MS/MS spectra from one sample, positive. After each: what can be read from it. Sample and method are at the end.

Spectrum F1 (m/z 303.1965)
105.071:22[C8H9+] 119.087:22[C9H11+] 121.065:82[C8H9O+] 123.082:21[C8H11O+] 133.103:22[C10H13+] 143.087:16[C11H11+] 145.102:31[C11H13+] 147.081:27[C10H11O+] 163.112:22[C11H15O+] 183.118:18[C14H15+] 189.128:20[C13H17O+] 227.146:18[C16H19O+ (loss of C3H8O2)] 241.159:28[C17H21O+ (loss of C2H6O2)] 259.170:83[C17H23O2+ (loss of C2H4O)] 260.174:21 267.176:26[C19H23O+ (loss of 2 H2O)] 285.187:19[C19H25O2+ (loss of H2O)] 303.197:100[C19H27O3+ precursor]
Interpretation: Likely formula C19H26O3 ([M+H]+, ion C19H27O3+). Class: Steroids and steroid derivatives. Retention time: 4.7 min.
Ranked candidates for C19H26O3 [M+H]+: 11-Ketotestosterone, CC12CCC(=O)C=C1CCC1C2C(=O)CC2(C)C(O)CCC12: 0.47; CC12CC(=O)C3C4CCC(=O)CC4=CCC3(C)C1CCC2O: 0.12; CC(O)C12CCC3C4CCC(=O)CC4=CCC3C1CCC2=O: 0.11; CC1CC(=O)C2C(CCC3=CC(=O)CCC32C)C1CCC=O: 0.09; CC12CC(=O)CC1C1CCC3=CC(=O)CCC3(C)C1C(O)C2: 0.08; not listed: 0.13

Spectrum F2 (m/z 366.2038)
72.081:8[C4H10N+] 86.097:6[C5H12N+] 110.072:6[C5H8N3+] 119.051:6[C8H7O+] 120.081:100[C8H10N+] 121.085:11 129.107:6 130.087:16[C6H12NO2+] 136.076:49[C8H10NO+] 175.110:7[C7H15N2O3+] 219.154:10 249.128:7 261.154:5 267.131:8
Interpretation: Likely formula C18H27N3O5 ([M+H]+, ion C18H28N3O5+). Retention time: 3.1 min.

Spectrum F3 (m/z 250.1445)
103.056:12[C8H7+] 120.081:100[C8H10N+] 166.085:11
Interpretation: Ion formula C14H20NO3+; adduct and structure open. Class: Carboxylic acids and derivatives. Retention time: 4.7 min.

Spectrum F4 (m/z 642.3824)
86.098:14[C5H12N+] 187.109:100[C8H15N2O3+] 196.146:15[C10H18N3O+] 197.129:21[C10H17N2O2+] 214.156:42[C10H20N3O2+] 215.144:12[C15H19O+] 224.140:14[C11H18N3O2+] 225.124:27 242.151:65[C11H20N3O3+] 307.177:20 308.161:17 325.190:66 326.190:30 343.199:77 438.272:43 439.278:12 456.284:22 457.288:13[C18H41N4O9+]
Interpretation: Likely formula C29H51N7O9 ([M+H]+, ion C29H52N7O9+). Retention time: 3.7 min.

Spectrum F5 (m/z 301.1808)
97.066:13[C6H9O+] 109.066:14[C7H9O+] 121.068:13 147.082:100[C10H11O+] 159.082:19[C11H11O+] 161.097:14[C11H13O+] 171.081:77[C12H11O+] 172.085:18 173.097:28[C12H13O+] 180.104:15 185.095:11 186.106:31 209.097:15 211.114:24[C15H15O+ (loss of C4H10O2)] 223.113:21[C16H15O+ (loss of C3H10O2)] 239.145:19[C17H19O+ (loss of C2H6O2)] 265.161:18[C19H21O+ (loss of 2 H2O)] 283.170:16[C19H23O2+ (loss of H2O)]
Interpretation: Ion formula probably C19H25O3+. Retention time: 4.7 min.
Ranked candidates for C19H24O3 [M+H]+: CC12C=CC(=O)C=C1CCC1C2C(O)CC2(C)C(=O)CCC12: 0.26; 17beta-Hydroxy-3-methoxyestra-1,3,5(10)-trien-16-one, COc1ccc2c(c1)CCC1C2CCC2(C)C(O)C(=O)CC12: 0.08; COc1ccc2c(c1)CCC1C2CCC2(C)C(O)CC3OC312: 0.06; not listed: 0.60

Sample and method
Organism or sample type: Acinonyx jubatus
Acquired on: maXis
Health: healthy
Method: C18 positive ESI maXis
Time: DAY 11
Material: feces
Treatment: diet change to new meat diet
Data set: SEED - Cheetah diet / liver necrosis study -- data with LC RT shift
